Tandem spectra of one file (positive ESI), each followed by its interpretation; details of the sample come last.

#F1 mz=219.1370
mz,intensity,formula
107.085,14,C8H11+
141.000,24,
145.101,15,C11H13+ loss of C3H6O2
159.080,22,C11H11O+ loss of C3H8O
159.117,25,C12H15+ loss of C2H4O2
173.096,17,C12H13O+ loss of C2H6O
173.132,27,C13H17+ loss of CH2O2
201.091,14,
201.127,23,C14H17O+ loss of H2O
219.137,100,C14H19O2+ (precursor)
-> The ion is C14H19O2+. Estimated probability 1.00. tR 15.8 min.

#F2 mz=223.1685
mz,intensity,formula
98.060,5,
107.085,5,C8H11+
121.101,5,C9H13+
126.091,6,
149.096,4,C10H13O+ loss of C4H10O
163.111,8,C11H15O+ loss of C3H8O
177.127,9,C12H17O+ loss of C2H6O
205.122,10,
205.158,100,C14H21O+ loss of H2O
223.169,17,C14H23O2+ (precursor)
-> Ion C14H23O2+, likely [M+H]+ of C14H22O2; structure open. Estimated probability 0.84. tR 15.8 min.

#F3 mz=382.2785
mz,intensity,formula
57.034,10,C3H5O+
59.049,83,C3H7O+
69.070,4,
73.028,3,
97.065,16,C6H9O+
115.075,100,C6H11O2+
117.091,28,C6H13O2+
175.133,4,C9H19O3+
304.144,3,
382.274,3,
-> Ion C18H40NO7+, likely [M+NH4]+ of C18H36O7; structure open. Estimated probability 0.97. tR 15.8 min.

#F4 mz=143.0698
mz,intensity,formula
55.054,28,C4H7+ loss of C3H4O3
73.065,9,C4H9O+ loss of C3H2O2
83.049,67,C5H7O+ loss of C2H4O2
97.065,15,C6H9O+ loss of CH2O2
97.101,8,
111.044,100,C6H7O2+ loss of CH4O
115.075,12,C6H11O2+ loss of CO
128.062,37,
129.054,66,C6H9O3+ loss of CH2
143.070,20,C7H11O3+ (precursor)
-> The ion is C7H11O3+. Possibly formed in the source. Estimated probability 0.97. tR 15.8 min.

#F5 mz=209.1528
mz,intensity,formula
95.085,23,C7H11+
107.085,24,C8H11+
121.101,26,C9H13+ loss of C4H8O2
135.117,21,C10H15+ loss of C3H6O2
149.132,46,C11H17+ loss of C2H4O2
151.111,31,C10H15O+ loss of C3H6O
163.148,21,C12H19+ loss of CH2O2
173.132,26,C13H17+ loss of 2 H2O
191.143,66,C13H19O+ loss of H2O
209.153,100,C13H21O2+ (precursor)
-> The ion is C13H21O2+. Estimated probability 1.00. tR 15.8 min.

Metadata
Mass spectrometer: Q Exactive HF
Setting: river, Luxembourg monitoring
Method: LC-HRMS Q Exactive HF, positive mode
Material: river surface water
Extract: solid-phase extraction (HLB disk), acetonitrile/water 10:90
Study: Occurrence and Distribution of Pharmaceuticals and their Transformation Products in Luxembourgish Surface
